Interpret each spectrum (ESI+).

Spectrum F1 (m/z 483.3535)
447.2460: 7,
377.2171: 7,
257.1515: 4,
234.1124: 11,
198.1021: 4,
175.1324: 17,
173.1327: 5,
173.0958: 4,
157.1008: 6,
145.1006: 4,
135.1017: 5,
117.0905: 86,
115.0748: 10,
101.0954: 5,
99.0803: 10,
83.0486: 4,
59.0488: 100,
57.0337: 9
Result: Tentative: PPG (8) (C24H50O9, [M+H]+), CC(O)COC(C)COC(C)COC(C)COC(C)COC(C)COC(C)COC(C)CO, or a close isomer. (Organooxygen compounds). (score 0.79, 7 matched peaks). RT = 7.2 min.
Fragment ions: 175.1324 = C9H19O3+; 117.0905 = C6H13O2+; 115.0748 = C6H11O2+; 101.0954 = C6H13O+; 99.0803 = C6H11O+; 59.0488 = C3H7O+; 57.0337 = C3H5O+

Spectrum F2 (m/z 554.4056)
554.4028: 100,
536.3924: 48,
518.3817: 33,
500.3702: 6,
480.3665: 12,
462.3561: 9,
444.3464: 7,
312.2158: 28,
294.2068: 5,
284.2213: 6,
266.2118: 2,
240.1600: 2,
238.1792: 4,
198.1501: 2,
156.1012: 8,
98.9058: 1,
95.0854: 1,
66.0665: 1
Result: Ion C31H56NO7+, likely [M+H]+ of C31H55NO7; structure open. (p = 0.72). RT = 7.2 min.
Fragment ions: 554.4028 = C31H56NO7+ precursor; 536.3924 = C31H54NO6+ loss of H2O; 518.3817 = C31H52NO5+ loss of 2 H2O; 500.3702 = C31H50NO4+ loss of 3 H2O; 480.3665 = C28H50NO5+ loss of C3H6O2; 462.3561 = C28H48NO4+ loss of C3H8O3; 444.3464 = C28H46NO3+; 312.2158 = C17H30NO4+; 284.2213 = C16H30NO3+; 238.1792 = C14H24NO2+; 156.1012 = C8H14NO2+

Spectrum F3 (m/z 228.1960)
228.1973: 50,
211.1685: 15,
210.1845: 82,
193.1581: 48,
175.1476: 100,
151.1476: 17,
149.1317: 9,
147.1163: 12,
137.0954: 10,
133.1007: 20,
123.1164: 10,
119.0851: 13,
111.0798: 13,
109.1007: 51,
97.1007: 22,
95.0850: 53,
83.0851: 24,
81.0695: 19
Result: Composition C13H26NO2+; not identified further. Class: Fatty Acyls. (p = 1.00). RT = 7.2 min.
Fragment ions: 228.1973 = C13H26NO2+ precursor; 211.1685 = C13H23O2+ loss of NH3; 210.1845 = C13H24NO+ loss of H2O; 193.1581 = C13H21O+ loss of H2O + NH3; 175.1476 = C13H19+ loss of 2 H2O + NH3; 151.1476 = C11H19+ loss of C2H7NO2; 149.1317 = C11H17+ loss of C2H9NO2; 147.1163 = C11H15+ loss of C2H11NO2; 133.1007 = C10H13+ loss of C3H13NO2; 123.1164 = C9H15+; 119.0851 = C9H11+; 111.0798 = C7H11O+; 109.1007 = C8H13+; 97.1007 = C7H13+; 95.0850 = C7H11+; 83.0851 = C6H11+; 81.0695 = C6H9+

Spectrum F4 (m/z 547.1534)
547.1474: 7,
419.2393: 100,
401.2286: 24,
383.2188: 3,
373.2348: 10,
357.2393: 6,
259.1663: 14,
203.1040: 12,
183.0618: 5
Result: Unknown. RT = 7.5 min

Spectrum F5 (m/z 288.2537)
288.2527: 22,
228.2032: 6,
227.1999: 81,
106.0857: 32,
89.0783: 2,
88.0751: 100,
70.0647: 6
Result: [M+H]+, C16H33NO3, CCCCCCCCCCCC(=O)N(CCO)CCO, Lauryl diethanolamide [level 2] Chain, branch and double-bond positions are not determined. Compound class: Lipids and lipid-like molecules / Fatty Acyls. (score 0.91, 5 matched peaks). RT = 7.7 min.
Fragment ions: 288.2527 = C16H34NO3+ precursor; 227.1999 = C14H27O2+ loss of C2H7NO; 106.0857 = C4H12NO2+; 88.0751 = C4H10NO+; 70.0647 = C4H8N+

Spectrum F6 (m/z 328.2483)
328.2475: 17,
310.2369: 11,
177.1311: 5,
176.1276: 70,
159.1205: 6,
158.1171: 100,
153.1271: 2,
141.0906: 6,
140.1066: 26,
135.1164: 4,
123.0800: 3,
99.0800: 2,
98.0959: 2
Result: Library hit: CC(C)CC1NC(=O)CCCCCCCC(C)OC(=O)CC1O; C18H33NO4; [M+H]+. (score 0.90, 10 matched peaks). RT = 7.8 min.
Fragment ions: 328.2475 = C18H34NO4+ precursor; 310.2369 = C18H32NO3+ loss of H2O; 176.1276 = C8H18NO3+; 158.1171 = C8H16NO2+; 140.1066 = C8H14NO+; 135.1164 = C10H15+; 123.0800 = C8H11O+

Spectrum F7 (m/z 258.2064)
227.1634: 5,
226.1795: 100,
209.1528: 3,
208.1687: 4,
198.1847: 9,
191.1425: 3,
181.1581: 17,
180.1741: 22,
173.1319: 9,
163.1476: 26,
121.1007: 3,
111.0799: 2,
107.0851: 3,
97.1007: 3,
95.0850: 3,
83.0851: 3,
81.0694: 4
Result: Composition C14H28NO3+; not identified further. Class: Fatty Acyls. (p = 1.00). RT = 7.9 min.
Fragment ions: 227.1634 = C13H23O3+ loss of CH5N; 226.1795 = C13H24NO2+ loss of CH4O; 208.1687 = C13H22NO+ loss of CH6O2; 198.1847 = C12H24NO+ loss of C2H4O2; 181.1581 = C12H21O+ loss of C2H7NO2; 180.1741 = C12H22N+ loss of C2H6O3; 173.1319 = C13H17+ loss of CH11NO3; 163.1476 = C12H19+ loss of C2H9NO3

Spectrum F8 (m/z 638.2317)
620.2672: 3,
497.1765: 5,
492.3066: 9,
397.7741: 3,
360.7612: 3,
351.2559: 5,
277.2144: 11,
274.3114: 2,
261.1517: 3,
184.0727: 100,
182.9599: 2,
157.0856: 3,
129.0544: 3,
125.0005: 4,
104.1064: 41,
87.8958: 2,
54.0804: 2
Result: No annotation. RT = 8.1 min

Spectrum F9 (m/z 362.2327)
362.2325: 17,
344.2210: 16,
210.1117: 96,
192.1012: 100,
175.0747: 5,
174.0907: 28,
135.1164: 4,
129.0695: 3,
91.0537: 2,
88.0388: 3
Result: Ion C21H32NO4+, likely [M+H]+ of C21H31NO4; structure open. (p = 0.72). RT = 8.1 min.
Fragment ions: 362.2325 = C21H32NO4+ precursor; 344.2210 = C21H30NO3+ loss of H2O; 210.1117 = C11H16NO3+; 192.1012 = C11H14NO2+; 175.0747 = C11H11O2+; 174.0907 = C11H12NO+

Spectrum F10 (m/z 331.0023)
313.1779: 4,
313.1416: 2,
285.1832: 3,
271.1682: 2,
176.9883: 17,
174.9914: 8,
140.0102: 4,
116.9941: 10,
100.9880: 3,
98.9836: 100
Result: No confident match or formula. RT = 8.1 min

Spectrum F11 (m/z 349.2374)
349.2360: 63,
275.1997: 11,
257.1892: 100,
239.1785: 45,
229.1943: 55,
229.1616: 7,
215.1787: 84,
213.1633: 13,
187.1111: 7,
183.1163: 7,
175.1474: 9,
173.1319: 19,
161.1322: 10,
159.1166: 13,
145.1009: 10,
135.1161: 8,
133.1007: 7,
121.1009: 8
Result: Composition C21H33O4+; not identified further. (p = 1.00). RT = 8.2 min.
Fragment ions: 349.2360 = C21H33O4+ precursor; 275.1997 = C18H27O2+ loss of C3H6O2; 257.1892 = C18H25O+ loss of C3H8O3; 239.1785 = C18H23+; 229.1943 = C17H25+; 215.1787 = C16H23+; 213.1633 = C16H21+; 187.1111 = C13H15O+; 183.1163 = C14H15+; 175.1474 = C13H19+; 173.1319 = C13H17+; 161.1322 = C12H17+; 159.1166 = C12H15+; 145.1009 = C11H13+; 135.1161 = C10H15+; 133.1007 = C10H13+; 121.1009 = C9H13+

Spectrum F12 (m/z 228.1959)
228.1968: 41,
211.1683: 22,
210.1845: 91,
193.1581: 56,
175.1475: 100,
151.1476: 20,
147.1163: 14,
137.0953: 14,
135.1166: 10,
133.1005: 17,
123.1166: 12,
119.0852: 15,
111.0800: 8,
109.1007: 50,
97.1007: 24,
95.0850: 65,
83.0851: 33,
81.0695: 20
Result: Composition C13H26NO2+; not identified further. Class: Fatty Acyls. (p = 1.00). RT = 8.2 min.
Fragment ions: 228.1968 = C13H26NO2+ precursor; 211.1683 = C13H23O2+ loss of NH3; 210.1845 = C13H24NO+ loss of H2O; 193.1581 = C13H21O+ loss of H2O + NH3; 175.1475 = C13H19+ loss of 2 H2O + NH3; 151.1476 = C11H19+ loss of C2H7NO2; 147.1163 = C11H15+ loss of C2H11NO2; 135.1166 = C10H15+ loss of C3H11NO2; 133.1005 = C10H13+ loss of C3H13NO2; 123.1166 = C9H15+; 119.0852 = C9H11+; 111.0800 = C7H11O+; 109.1007 = C8H13+; 97.1007 = C7H13+; 95.0850 = C7H11+; 83.0851 = C6H11+; 81.0695 = C6H9+

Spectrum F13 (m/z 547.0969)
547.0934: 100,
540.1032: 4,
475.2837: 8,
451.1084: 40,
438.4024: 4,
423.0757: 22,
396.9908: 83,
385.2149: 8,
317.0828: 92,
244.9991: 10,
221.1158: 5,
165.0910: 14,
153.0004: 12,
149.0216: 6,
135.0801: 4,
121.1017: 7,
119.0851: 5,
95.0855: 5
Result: Unknown. RT = 8.3 min

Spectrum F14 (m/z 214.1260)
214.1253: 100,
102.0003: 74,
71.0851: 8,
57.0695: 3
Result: [M+H]+ of C11H19NOS: Octhilinone, CCCCCCCCn1sccc1=O. (p = 0.97). RT = 8.3 min.
Ranked candidates for C11H19NOS [M+H]+: Octhilinone, CCCCCCCCn1sccc1=O 0.97; not listed 0.03
Fragment ions: 214.1253 = C11H20NOS+ precursor; 102.0003 = C3H4NOS+; 71.0851 = C5H11+ (*CCCCC)

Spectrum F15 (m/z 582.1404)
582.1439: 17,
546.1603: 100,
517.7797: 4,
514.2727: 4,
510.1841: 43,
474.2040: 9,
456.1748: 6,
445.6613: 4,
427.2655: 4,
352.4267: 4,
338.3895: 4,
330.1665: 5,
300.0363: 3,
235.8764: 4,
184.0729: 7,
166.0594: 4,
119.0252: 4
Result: Unassigned. RT = 8.4 min

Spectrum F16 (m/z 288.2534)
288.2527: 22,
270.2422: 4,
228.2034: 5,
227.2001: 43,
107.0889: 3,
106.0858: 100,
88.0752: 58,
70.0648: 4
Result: Lauryl diethanolamide, C16H33NO3, [M+H]+, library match (level 2). SMILES C(C)CCCCCCCCCC(=O)N(CCO)CCO Chain, branch and double-bond positions are not determined. Belongs to Lipids and lipid-like molecules / Fatty Acyls. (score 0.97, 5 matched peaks). RT = 8.6 min.
Fragment ions: 288.2527 = C16H34NO3+ precursor; 270.2422 = C16H32NO2+ loss of H2O; 227.2001 = C14H27O2+ loss of C2H7NO; 106.0858 = C4H12NO2+; 88.0752 = C4H10NO+; 70.0648 = C4H8N+

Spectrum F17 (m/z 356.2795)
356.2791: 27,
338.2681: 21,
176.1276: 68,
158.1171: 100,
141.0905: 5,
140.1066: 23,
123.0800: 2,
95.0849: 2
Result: Composition C20H38NO4+; not identified further. (p = 1.00). RT = 8.9 min.
Fragment ions: 356.2791 = C20H38NO4+ precursor; 338.2681 = C20H36NO3+ loss of H2O; 176.1276 = C8H18NO3+; 158.1171 = C8H16NO2+; 141.0905 = C8H13O2+; 140.1066 = C8H14NO+

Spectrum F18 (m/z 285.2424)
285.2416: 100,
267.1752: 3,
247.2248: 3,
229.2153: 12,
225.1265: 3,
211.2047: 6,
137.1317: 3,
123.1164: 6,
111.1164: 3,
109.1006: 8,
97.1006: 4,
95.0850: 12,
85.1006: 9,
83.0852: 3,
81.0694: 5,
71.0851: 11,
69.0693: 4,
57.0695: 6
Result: Composition C17H33O3+; not identified further. (p = 1.00). RT = 9.0 min.
Fragment ions: 285.2416 = C17H33O3+ precursor; 247.2248 = C14H31O3+ loss of C3H2; 229.2153 = C14H29O2+ loss of C3H4O; 211.2047 = C14H27O+ loss of C3H6O2; 137.1317 = C10H17+; 123.1164 = C9H15+; 111.1164 = C8H15+; 109.1006 = C8H13+; 97.1006 = C7H13+; 95.0850 = C7H11+; 85.1006 = C6H13+; 83.0852 = C6H11+; 81.0694 = C6H9+; 71.0851 = C5H11+; 69.0693 = C5H9+; 57.0695 = C4H9+

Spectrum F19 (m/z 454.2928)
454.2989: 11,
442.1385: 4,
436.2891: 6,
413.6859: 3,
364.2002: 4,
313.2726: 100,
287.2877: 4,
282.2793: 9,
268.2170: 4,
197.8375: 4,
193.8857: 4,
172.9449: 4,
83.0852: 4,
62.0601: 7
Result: Level 3: LPE 16:0 | C21H44NO7P | [M+H]+. RT = 9.3 min.
Fragment ions: 313.2726 = C19H37O3+; 62.0601 = C2H8NO+

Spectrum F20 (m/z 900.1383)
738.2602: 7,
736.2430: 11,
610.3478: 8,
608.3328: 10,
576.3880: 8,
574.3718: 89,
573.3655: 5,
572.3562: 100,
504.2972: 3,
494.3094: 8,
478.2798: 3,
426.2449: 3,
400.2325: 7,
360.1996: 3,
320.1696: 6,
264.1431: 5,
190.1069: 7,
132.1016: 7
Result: No confident match or formula. RT = 9.4 min

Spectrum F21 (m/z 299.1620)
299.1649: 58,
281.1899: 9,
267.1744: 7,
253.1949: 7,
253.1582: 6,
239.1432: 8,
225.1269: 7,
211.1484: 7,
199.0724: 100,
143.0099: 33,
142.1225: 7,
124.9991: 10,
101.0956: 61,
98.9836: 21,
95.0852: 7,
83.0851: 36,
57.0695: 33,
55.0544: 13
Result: [M+H]+ of C12H27O6P. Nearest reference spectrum Bis(2-butoxyethyl) hydrogen phosphate, CCCCOCCOP(=O)(O)OCCOCCCC; the fit is partial, so an isomer is as likely. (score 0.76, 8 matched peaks). RT = 9.6 min.
Fragment ions: 199.0724 = C6H16O5P+; 143.0099 = C2H8O5P+; 101.0956 = C6H13O+; 98.9836 = H4O4P+; 83.0851 = C6H11+; 57.0695 = C4H9+; 55.0544 = C4H7+

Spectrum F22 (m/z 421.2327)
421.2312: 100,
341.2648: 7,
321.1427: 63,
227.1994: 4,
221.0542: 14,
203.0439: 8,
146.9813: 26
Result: Ion C18H39NaO7P+, likely [M+Na]+ of C18H39O7P; structure open. Class: Organic phosphoric acids and derivatives. (p = 0.99). RT = 9.6 min.
Ranked candidates for C18H39O7P [M+Na]+: Tri(butoxyethyl)phosphate, CCCCOCCOP(=O)(OCCOCCCC)OCCOCCCC 0.17; not listed 0.83
Fragment ions: 421.2312 = C18H39NaO7P+ precursor; 341.2648 = C18H38NaO4+ loss of HPO3; 321.1427 = C12H27NaO6P+; 227.1994 = C14H27O2+; 221.0542 = C6H15NaO5P+; 203.0439 = C6H13NaO4P+; 146.9813 = C2H5NaO4P+

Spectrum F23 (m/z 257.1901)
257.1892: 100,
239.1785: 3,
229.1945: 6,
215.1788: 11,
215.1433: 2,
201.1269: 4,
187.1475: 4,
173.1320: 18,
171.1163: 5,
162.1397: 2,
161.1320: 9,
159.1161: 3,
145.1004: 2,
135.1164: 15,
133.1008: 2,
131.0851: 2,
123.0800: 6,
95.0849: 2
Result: Composition C18H25O+; not identified further. (p = 1.00). RT = 9.9 min.
Fragment ions: 257.1892 = C18H25O+ precursor; 239.1785 = C18H23+ loss of H2O; 229.1945 = C17H25+ loss of CO; 215.1788 = C16H23+ loss of C2H2O; 201.1269 = C14H17O+ loss of C4H8; 187.1475 = C14H19+ loss of C4H6O; 173.1320 = C13H17+ loss of C5H8O; 171.1163 = C13H15+ loss of C5H10O; 162.1397 = C12H18+•; 161.1320 = C12H17+ loss of C6H8O; 159.1161 = C12H15+ loss of C6H10O; 145.1004 = C11H13+; 135.1164 = C10H15+; 133.1008 = C10H13+; 131.0851 = C10H11+; 123.0800 = C8H11O+; 95.0849 = C7H11+

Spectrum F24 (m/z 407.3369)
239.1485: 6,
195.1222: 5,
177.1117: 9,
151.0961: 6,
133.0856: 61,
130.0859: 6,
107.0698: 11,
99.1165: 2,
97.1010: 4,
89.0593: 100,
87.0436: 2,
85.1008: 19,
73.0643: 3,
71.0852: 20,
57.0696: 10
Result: Level 2: Laureth-5 | C22H46O6 | [M+H]+ | CCCCCCCCCCCCOCCOCCOCCOCCOCCO Branching and double-bond position are not determined by this spectrum. Belongs to Organic oxygen compounds / Organooxygen compounds. RT = 10.1 min.
Fragment ions: 239.1485 = C10H23O6+; 195.1222 = C8H19O5+; 151.0961 = C6H15O4+; 99.1165 = C7H15+; 97.1010 = C7H13+; 87.0436 = C4H7O2+; 85.1008 = C6H13+; 73.0643 = C4H9O+; 71.0852 = C5H11+; 57.0696 = C4H9+

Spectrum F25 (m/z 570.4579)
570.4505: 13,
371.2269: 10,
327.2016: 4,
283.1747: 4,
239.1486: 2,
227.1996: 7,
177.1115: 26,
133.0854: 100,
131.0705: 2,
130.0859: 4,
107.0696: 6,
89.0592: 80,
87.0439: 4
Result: Ion C29H64NO9+, likely [M+NH4]+ of C29H60O9; structure open. Class: Organooxygen compounds. (p = 0.95). RT = 10.3 min.
Ranked candidates for C29H60O9 [M+NH4]+: CCCCCCCCCCCC(C)OCCOCCOCCOCCOCCOCCOCCOCCO 0.26; CCCCCCCCCCCCCOCCOCCOCCOCCOCCOCCOCCOCCO 0.14; CCCCCCCCCCC(CC)OCCOCCOCCOCCOCCOCCOCCOCCO (in silico) 0.04; CCCCCCC(CCCCCC)OCCOCCOCCOCCOCCOCCOCCOCCO (in silico) 0.03; not listed 0.53
Fragment ions: 570.4505 = C29H64NO9+ precursor; 371.2269 = C16H35O9+; 283.1747 = C12H27O7+; 227.1996 = C14H27O2+; 177.1115 = C8H17O4+; 133.0854 = C6H13O3+; 107.0696 = C4H11O3+; 89.0592 = C4H9O2+

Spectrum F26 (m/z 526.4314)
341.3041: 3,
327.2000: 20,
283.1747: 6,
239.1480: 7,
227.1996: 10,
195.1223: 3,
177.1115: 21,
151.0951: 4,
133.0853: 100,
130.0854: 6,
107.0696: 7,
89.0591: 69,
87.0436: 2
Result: Ion C27H60NO8+, likely [M+NH4]+ of C27H56O8; structure open. Class: Organooxygen compounds. (p = 0.98). RT = 10.4 min.
Ranked candidates for C27H56O8 [M+NH4]+: CCCCCCCCCCCCCOCCOCCOCCOCCOCCOCCOCCO 0.19; CCCCCCCCCCCC(C)OCCOCCOCCOCCOCCOCCOCCO (in silico) 0.10; not listed 0.71
Fragment ions: 327.2000 = C14H31O8+; 283.1747 = C12H27O7+; 239.1480 = C10H23O6+; 227.1996 = C14H27O2+; 107.0696 = C4H11O3+

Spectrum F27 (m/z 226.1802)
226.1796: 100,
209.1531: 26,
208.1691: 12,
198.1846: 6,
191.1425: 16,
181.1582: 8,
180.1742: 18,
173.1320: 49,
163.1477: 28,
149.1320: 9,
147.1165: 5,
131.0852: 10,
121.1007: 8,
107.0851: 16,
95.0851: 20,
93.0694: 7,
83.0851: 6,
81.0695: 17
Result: Level 3: related to the [M+H-H2O]+ ion of Brassylic acid, O=C(O)CCCCCCCCCCCC(=O)O, with +HN -O (-0.9840 Da). 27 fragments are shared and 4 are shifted. Ion formula C13H24NO2+. The link is tentative. RT = 10.7 min.
Fragment ions: 226.1796 = C13H24NO2+ precursor; 209.1531 = C13H21O2+ loss of NH3; 208.1691 = C13H22NO+ loss of H2O; 191.1425 = C13H19O+ loss of H2O + NH3; 181.1582 = C12H21O+ loss of CH3NO; 180.1742 = C12H22N+ loss of CH2O2; 173.1320 = C13H17+ loss of 2 H2O + NH3; 163.1477 = C12H19+ loss of CH5NO2; 149.1320 = C11H17+ loss of C2H7NO2; 147.1165 = C11H15+ loss of C2H9NO2; 131.0852 = C10H11+ loss of C3H13NO2; 121.1007 = C9H13+; 107.0851 = C8H11+; 95.0851 = C7H11+; 93.0694 = C7H9+; 83.0851 = C6H11+; 81.0695 = C6H9+

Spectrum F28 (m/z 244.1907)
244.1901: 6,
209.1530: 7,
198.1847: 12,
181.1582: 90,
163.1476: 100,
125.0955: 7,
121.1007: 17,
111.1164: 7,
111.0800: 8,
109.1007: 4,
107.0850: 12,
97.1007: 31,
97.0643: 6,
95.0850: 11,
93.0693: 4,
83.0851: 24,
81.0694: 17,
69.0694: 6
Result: Composition C13H26NO3+; not identified further. (p = 1.00). RT = 10.8 min.
Fragment ions: 244.1901 = C13H26NO3+ precursor; 209.1530 = C13H21O2+ loss of H2O + NH3; 198.1847 = C12H24NO+ loss of CH2O2; 181.1582 = C12H21O+ loss of CH5NO2; 163.1476 = C12H19+ loss of CH7NO3; 125.0955 = C8H13O+; 121.1007 = C9H13+; 111.1164 = C8H15+; 111.0800 = C7H11O+; 109.1007 = C8H13+; 107.0850 = C8H11+; 97.1007 = C7H13+; 97.0643 = C6H9O+; 95.0850 = C7H11+; 93.0693 = C7H9+; 83.0851 = C6H11+; 81.0694 = C6H9+; 69.0694 = C5H9+

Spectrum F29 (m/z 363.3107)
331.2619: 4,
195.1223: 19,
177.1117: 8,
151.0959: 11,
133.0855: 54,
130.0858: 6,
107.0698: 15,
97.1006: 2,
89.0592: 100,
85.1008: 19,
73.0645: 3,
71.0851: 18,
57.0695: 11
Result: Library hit: 3,6,9,12-Tetraoxatetracosan-1-ol; C20H42O5; [M+H]+; CCCCCCCCCCCCOCCOCCOCCOCCO. Branching and double-bond position are not determined by this spectrum. RT = 10.8 min.
Fragment ions: 195.1223 = C8H19O5+; 151.0959 = C6H15O4+; 107.0698 = C4H11O3+; 97.1006 = C7H13+; 85.1008 = C6H13+; 73.0645 = C4H9O+; 71.0851 = C5H11+; 57.0695 = C4H9+

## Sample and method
Source given for the study: environmental samples
Acquired on: LTQ Orbitrap Elite
Study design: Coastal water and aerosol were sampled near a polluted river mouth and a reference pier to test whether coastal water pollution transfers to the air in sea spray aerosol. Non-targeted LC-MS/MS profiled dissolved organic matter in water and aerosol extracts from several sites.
Material: seawater or river water
Setting: surf zone
Method: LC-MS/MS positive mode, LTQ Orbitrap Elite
Extract: PPL solid-phase extraction
Latitude and longitude as deposited: 32.87 N, 117.26 W
Data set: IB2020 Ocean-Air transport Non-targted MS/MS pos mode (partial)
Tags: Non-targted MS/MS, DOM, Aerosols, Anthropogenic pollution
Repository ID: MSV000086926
